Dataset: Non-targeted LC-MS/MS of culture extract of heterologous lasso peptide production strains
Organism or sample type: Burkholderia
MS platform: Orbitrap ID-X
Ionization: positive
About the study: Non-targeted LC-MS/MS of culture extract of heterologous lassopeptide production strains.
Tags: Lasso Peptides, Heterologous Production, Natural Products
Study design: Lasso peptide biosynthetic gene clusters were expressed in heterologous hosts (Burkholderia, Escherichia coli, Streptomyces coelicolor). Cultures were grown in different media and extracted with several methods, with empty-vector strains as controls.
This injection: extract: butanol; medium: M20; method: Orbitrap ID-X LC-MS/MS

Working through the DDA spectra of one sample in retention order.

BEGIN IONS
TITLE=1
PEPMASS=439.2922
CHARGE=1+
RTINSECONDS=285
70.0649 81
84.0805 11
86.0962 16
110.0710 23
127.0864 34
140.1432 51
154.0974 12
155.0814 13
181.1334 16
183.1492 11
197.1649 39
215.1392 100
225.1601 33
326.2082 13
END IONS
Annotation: Ion C22H39N4O5+, likely [M+H]+ of C22H38N4O5; structure open. Class: Carboxylic acids and derivatives.
Assigned peaks: 70.0649 C4H8N+; 84.0805 C5H10N+; 86.0962 C5H12N+; 110.0710 C5H8N3+; 127.0864 C6H11N2O+; 140.1432 C9H18N+; 154.0974 C7H12N3O+; 155.0814 C7H11N2O2+; 181.1334 C10H17N2O+; 183.1492 C10H19N2O+; 197.1649 C11H21N2O+; 215.1392 C10H19N2O3+; 225.1601 C12H21N2O2+; 326.2082 C16H28N3O4+

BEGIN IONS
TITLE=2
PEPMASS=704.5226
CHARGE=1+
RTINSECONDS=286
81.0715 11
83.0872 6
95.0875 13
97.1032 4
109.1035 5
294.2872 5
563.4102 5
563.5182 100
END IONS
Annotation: Composition C38H75NO8P+; not identified further.
Assigned peaks: 563.5182 C33H72O4P+

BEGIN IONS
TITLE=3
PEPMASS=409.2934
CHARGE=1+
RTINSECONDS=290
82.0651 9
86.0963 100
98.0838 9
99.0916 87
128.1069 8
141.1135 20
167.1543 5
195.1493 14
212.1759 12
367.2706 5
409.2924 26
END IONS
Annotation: Level 3: related to the [M+H]+ ion of leupeptin, CC(=O)NC(CC(C)C)C(=O)NC(CC(C)C)C(=O)NC(C=O)CCCN=C(N)N, with -H2O (-18.0106 Da). (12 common, 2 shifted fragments) That gives C20H37N6O3+. Most simply water lost: an anhydro form, or an in-source dehydration ion of the same compound, position undetermined.
Assigned peaks: 82.0651 C5H8N+; 86.0963 C5H12N+; 99.0916 C5H11N2+; 128.1069 C7H14NO+; 141.1135 C6H13N4+; 167.1543 C10H19N2+; 195.1493 C11H19N2O+; 212.1759 C11H22N3O+; 367.2706 C19H35N4O3+ (CH2N2 lost); 409.2924 C20H37N6O3+ precursor

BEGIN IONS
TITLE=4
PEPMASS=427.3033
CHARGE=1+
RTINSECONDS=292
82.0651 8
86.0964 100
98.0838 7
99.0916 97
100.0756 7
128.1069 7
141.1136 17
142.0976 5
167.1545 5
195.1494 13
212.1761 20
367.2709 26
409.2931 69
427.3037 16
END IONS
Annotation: Neutral formula C20H38N6O4 ([M+H]+); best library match leupeptin, SMILES CC(=O)NC(CC(C)C)C(=O)NC(CC(C)C)C(=O)NC(C=O)CCCN=C(N)N. Isomers are not excluded. (Organic acids and derivatives / Carboxylic acids and derivatives).
Assigned peaks: 82.0651 C5H8N+; 86.0964 C5H12N+; 99.0916 C5H11N2+; 100.0756 C5H10NO+; 128.1069 C7H14NO+; 141.1136 C6H13N4+; 142.0976 C6H12N3O+; 167.1545 C10H19N2+; 195.1494 C11H19N2O+; 212.1761 C11H22N3O+; 367.2709 C19H35N4O3+ (CH4N2O lost); 409.2931 C20H37N6O3+ (H2O lost); 427.3037 C20H39N6O4+ precursor

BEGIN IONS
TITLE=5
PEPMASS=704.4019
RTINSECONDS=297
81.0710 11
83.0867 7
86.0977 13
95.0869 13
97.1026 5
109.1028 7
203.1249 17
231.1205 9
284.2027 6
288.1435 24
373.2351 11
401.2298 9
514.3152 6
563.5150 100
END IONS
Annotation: Unknown.

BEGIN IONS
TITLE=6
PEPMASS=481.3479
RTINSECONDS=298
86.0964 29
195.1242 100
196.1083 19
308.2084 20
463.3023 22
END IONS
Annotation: Unknown.

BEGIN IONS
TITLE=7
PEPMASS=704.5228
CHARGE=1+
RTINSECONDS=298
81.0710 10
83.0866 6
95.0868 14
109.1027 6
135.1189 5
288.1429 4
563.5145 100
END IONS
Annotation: Composition C38H75NO8P+; not identified further. Class: Glycerophospholipids.
Assigned peaks: 563.5145 C33H72O4P+

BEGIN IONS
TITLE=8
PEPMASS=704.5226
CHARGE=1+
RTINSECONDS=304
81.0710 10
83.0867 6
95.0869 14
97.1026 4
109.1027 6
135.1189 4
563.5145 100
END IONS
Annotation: Composition C38H75NO8P+; not identified further. Class: Glycerophospholipids.
Assigned peaks: 563.5145 C33H72O4P+

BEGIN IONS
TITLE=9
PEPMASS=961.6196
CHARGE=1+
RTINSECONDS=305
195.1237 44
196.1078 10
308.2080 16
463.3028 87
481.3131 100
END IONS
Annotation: Unknown.

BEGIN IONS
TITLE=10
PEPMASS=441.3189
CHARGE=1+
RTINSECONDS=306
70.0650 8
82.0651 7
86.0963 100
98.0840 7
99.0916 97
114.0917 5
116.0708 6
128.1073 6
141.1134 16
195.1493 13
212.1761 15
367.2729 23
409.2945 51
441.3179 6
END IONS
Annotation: Composition C21H41N6O4+; not identified further. Class: Carboxylic acids and derivatives.
Assigned peaks: 70.0650 C4H8N+; 82.0651 C5H8N+; 86.0963 C5H12N+; 99.0916 C5H11N2+; 114.0917 C6H12NO+; 116.0708 C5H10NO2+; 128.1073 C7H14NO+; 141.1134 C6H13N4+; 195.1493 C11H19N2O+; 212.1761 C11H22N3O+; 441.3179 C21H41N6O4+ precursor

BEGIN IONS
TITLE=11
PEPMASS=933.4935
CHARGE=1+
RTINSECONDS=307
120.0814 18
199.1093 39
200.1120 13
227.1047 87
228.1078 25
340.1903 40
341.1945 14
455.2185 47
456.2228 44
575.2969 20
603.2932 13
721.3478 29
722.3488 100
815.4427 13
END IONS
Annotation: No annotation.

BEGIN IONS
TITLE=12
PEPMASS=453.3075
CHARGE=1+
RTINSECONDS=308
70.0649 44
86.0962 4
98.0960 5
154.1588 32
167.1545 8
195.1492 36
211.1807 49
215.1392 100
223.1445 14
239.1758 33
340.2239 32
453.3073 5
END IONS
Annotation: Ion C23H41N4O5+, likely [M+H]+ of C23H40N4O5; structure open.
Assigned peaks: 70.0649 C4H8N+; 86.0962 C5H12N+; 98.0960 C6H12N+; 154.1588 C10H20N+; 167.1545 C10H19N2+; 195.1492 C11H19N2O+; 211.1807 C12H23N2O+; 215.1392 C10H19N2O3+; 223.1445 C12H19N2O2+; 239.1758 C13H23N2O2+; 340.2239 C17H30N3O4+; 453.3073 C23H41N4O5+ precursor

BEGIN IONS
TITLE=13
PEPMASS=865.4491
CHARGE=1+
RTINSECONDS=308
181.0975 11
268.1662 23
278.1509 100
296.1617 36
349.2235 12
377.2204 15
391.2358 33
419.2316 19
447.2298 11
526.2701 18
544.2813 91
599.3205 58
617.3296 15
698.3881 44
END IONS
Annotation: No confident match or formula.

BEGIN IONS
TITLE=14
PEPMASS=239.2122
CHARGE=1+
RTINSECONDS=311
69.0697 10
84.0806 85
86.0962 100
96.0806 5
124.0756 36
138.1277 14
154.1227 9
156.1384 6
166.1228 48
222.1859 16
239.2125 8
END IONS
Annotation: Composition C14H27N2O+; not identified further.
Assigned peaks: 69.0697 C5H9+; 84.0806 C5H10N+; 86.0962 C5H12N+; 96.0806 C6H10N+; 124.0756 C7H10NO+; 138.1277 C9H16N+; 154.1227 C9H16NO+ (C5H11N lost); 156.1384 C9H18NO+ (C5H9N lost); 166.1228 C10H16NO+ (C4H11N lost); 222.1859 C14H24NO+ (NH3 lost); 239.2125 C14H27N2O+ precursor

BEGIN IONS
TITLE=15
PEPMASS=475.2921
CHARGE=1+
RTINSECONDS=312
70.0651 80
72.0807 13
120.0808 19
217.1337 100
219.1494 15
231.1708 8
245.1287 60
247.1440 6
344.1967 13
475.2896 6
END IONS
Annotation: Ion C25H39N4O5+, likely [M+H]+ of C25H38N4O5; structure open. Class: Polypeptides.
Assigned peaks: 70.0651 C4H8N+; 72.0807 C4H10N+; 120.0808 C8H10N+; 217.1337 C13H17N2O+; 219.1494 C13H19N2O+; 231.1708 C11H23N2O3+; 245.1287 C14H17N2O2+; 247.1440 C14H19N2O2+; 344.1967 C19H26N3O3+; 475.2896 C25H39N4O5+ precursor

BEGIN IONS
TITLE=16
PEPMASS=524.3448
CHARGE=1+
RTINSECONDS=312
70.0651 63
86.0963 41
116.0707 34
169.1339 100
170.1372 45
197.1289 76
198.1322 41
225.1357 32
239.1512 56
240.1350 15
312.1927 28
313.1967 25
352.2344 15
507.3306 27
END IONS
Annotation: Composition C26H46N5O6+; not identified further.
Assigned peaks: 70.0651 C4H8N+; 86.0963 C5H12N+; 116.0707 C5H10NO2+; 169.1339 C9H17N2O+; 197.1289 C10H17N2O2+; 239.1512 C11H19N4O2+; 240.1350 C11H18N3O3+; 312.1927 C15H26N3O4+; 352.2344 C17H30N5O3+
Ranked candidates for C26H45N5O6 [M+H]+: CC(C)CC(NC(=O)C(N)C(C)C)C(=O)N1CCCC1C(=O)NC(C(=O)N1CCCC1C(=O)O)C(C)C (0.20); CC(C)CC(NC(=O)C(NC(=O)C1CCCN1C(=O)C(N)C(C)C)C(C)C)C(=O)N1CCCC1C(=O)O (0.03); none of these (0.77)

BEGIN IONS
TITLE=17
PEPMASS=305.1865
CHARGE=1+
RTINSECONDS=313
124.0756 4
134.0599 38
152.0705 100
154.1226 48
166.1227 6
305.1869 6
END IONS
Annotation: Ion C17H25N2O3+, likely [M+H]+ of C17H24N2O3; structure open.
Assigned peaks: 124.0756 C7H10NO+; 134.0599 C8H8NO+; 152.0705 C8H10NO2+; 154.1226 C9H16NO+; 166.1227 C10H16NO+; 305.1869 C17H25N2O3+ precursor

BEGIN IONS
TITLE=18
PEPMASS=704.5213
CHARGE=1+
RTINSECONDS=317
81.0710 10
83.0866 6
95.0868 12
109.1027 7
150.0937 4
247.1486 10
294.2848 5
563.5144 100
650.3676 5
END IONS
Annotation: Composition C38H75NO8P+; not identified further. Class: Glycerophospholipids.
Assigned peaks: 247.1486 C19H19+; 563.5144 C33H72O4P+

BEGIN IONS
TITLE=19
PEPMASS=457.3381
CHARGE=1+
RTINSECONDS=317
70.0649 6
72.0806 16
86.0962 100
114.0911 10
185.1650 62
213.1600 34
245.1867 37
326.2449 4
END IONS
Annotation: Ion C23H45N4O5+, likely [M+H]+ of C23H44N4O5; structure open.
Assigned peaks: 70.0649 C4H8N+; 72.0806 C4H10N+; 86.0962 C5H12N+; 114.0911 C6H12NO+; 185.1650 C10H21N2O+; 213.1600 C11H21N2O2+; 245.1867 C12H25N2O3+; 326.2449 C17H32N3O3+

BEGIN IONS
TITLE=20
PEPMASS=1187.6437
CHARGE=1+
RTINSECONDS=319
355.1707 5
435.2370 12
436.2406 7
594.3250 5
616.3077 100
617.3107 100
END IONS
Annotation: Unknown.

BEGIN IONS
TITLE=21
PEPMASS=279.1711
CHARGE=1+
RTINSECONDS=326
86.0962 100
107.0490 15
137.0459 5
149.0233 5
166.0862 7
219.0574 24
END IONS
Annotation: Ion C15H23N2O3+, likely [M+H]+ of C15H22N2O3; structure open. Class: Carboxylic acids and derivatives.
Assigned peaks: 86.0962 C5H12N+; 107.0490 C7H7O+; 149.0233 C8H5O3+; 166.0862 C9H12NO2+
Ranked candidates for C15H22N2O3 [M+H]+: H-Ile-Phe, CCC(C)C(N)C(=O)NC(Cc1ccccc1)C(=O)O (0.21); H-Leu-Phe-OH, CC(C)CC(N)C(=O)NC(Cc1ccccc1)C(=O)O (0.08); none of these (0.71)

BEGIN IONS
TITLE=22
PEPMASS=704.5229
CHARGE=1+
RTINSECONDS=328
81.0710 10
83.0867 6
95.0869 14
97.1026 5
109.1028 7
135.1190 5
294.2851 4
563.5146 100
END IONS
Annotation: Composition C38H75NO8P+; not identified further. Class: Glycerophospholipids.
Assigned peaks: 563.5146 C33H72O4P+

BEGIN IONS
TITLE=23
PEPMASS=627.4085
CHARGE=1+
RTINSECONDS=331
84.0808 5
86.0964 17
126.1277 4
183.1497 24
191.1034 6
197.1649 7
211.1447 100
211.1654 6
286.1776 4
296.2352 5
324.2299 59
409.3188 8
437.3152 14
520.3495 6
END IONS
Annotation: Ion C30H55N6O8+, likely [M+H]+ of C30H54N6O8; structure open.
Assigned peaks: 84.0808 C5H10N+; 86.0964 C5H12N+; 126.1277 C8H16N+; 183.1497 C10H19N2O+; 197.1649 C11H21N2O+; 211.1447 C11H19N2O2+; 437.3152 C28H41N2O2+; 520.3495 C27H46N5O5+

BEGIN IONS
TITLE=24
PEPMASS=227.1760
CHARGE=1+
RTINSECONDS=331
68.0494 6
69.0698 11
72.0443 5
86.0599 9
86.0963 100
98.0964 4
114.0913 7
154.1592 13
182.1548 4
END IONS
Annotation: Composition C12H23N2O2+; not identified further. Class: Carboxylic acids and derivatives.
Assigned peaks: 68.0494 C4H6N+; 69.0698 C5H9+; 72.0443 C3H6NO+; 86.0599 C4H8NO+; 86.0963 C5H12N+; 98.0964 C6H12N+; 114.0913 C6H12NO+; 154.1592 C10H20N+ (C2H3NO2 lost); 182.1548 C11H20NO+ (CH3NO lost)

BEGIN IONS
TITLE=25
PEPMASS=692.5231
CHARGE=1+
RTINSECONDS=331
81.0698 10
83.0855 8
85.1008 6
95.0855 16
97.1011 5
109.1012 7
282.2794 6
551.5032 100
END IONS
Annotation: phosphatidylethanolamine; PE 32:0; C37H74NO8P; [M+H]+.
Assigned peaks: 81.0698 C6H9+; 83.0855 C6H11+; 85.1008 C6H13+; 95.0855 C7H11+; 97.1011 C7H13+; 109.1012 C8H13+; 282.2794 C18H36NO+; 551.5032 C35H67O4+

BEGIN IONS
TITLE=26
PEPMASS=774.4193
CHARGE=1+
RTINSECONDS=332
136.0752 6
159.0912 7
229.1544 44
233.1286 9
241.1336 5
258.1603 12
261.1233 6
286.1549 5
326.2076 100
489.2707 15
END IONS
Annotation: No annotation.

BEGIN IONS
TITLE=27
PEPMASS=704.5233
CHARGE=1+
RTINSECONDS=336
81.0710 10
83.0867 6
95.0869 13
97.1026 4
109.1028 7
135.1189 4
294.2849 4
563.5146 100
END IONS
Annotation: Composition C38H75NO8P+; not identified further. Class: Glycerophospholipids.
Assigned peaks: 563.5146 C33H72O4P+

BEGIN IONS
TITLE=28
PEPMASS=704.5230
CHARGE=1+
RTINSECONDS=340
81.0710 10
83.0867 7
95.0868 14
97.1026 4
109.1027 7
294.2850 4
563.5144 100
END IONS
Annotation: Composition C38H75NO8P+; not identified further. Class: Glycerophospholipids.
Assigned peaks: 563.5144 C33H72O4P+

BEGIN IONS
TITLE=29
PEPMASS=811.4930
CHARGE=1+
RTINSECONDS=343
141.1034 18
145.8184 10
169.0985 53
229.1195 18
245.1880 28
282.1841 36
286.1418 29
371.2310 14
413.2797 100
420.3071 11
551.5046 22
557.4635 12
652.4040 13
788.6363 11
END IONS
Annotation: Unassigned.

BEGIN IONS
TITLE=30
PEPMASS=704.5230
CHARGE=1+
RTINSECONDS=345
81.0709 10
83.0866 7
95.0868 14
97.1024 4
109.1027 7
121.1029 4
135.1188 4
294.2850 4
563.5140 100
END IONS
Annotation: Composition C38H75NO8P+; not identified further. Class: Glycerophospholipids.
Assigned peaks: 81.0709 C6H9+; 563.5140 C33H72O4P+

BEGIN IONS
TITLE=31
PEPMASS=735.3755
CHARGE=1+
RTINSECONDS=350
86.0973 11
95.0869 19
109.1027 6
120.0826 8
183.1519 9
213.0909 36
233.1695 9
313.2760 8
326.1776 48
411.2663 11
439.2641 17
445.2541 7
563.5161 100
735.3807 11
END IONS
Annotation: Not annotated.

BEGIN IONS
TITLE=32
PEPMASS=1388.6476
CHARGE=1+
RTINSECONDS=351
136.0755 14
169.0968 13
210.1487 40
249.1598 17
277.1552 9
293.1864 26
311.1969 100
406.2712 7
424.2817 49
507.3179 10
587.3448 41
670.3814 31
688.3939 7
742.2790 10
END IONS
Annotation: No annotation.

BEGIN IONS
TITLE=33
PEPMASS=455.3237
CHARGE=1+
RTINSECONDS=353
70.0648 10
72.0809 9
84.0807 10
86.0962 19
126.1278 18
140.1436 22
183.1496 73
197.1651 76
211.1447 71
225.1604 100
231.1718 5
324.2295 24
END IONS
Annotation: Ion C23H43N4O5+, likely [M+H]+ of C23H42N4O5; structure open.
Assigned peaks: 70.0648 C4H8N+; 72.0809 C4H10N+; 84.0807 C5H10N+; 86.0962 C5H12N+; 126.1278 C8H16N+; 140.1436 C9H18N+; 183.1496 C10H19N2O+; 197.1651 C11H21N2O+; 211.1447 C11H19N2O2+; 225.1604 C12H21N2O2+
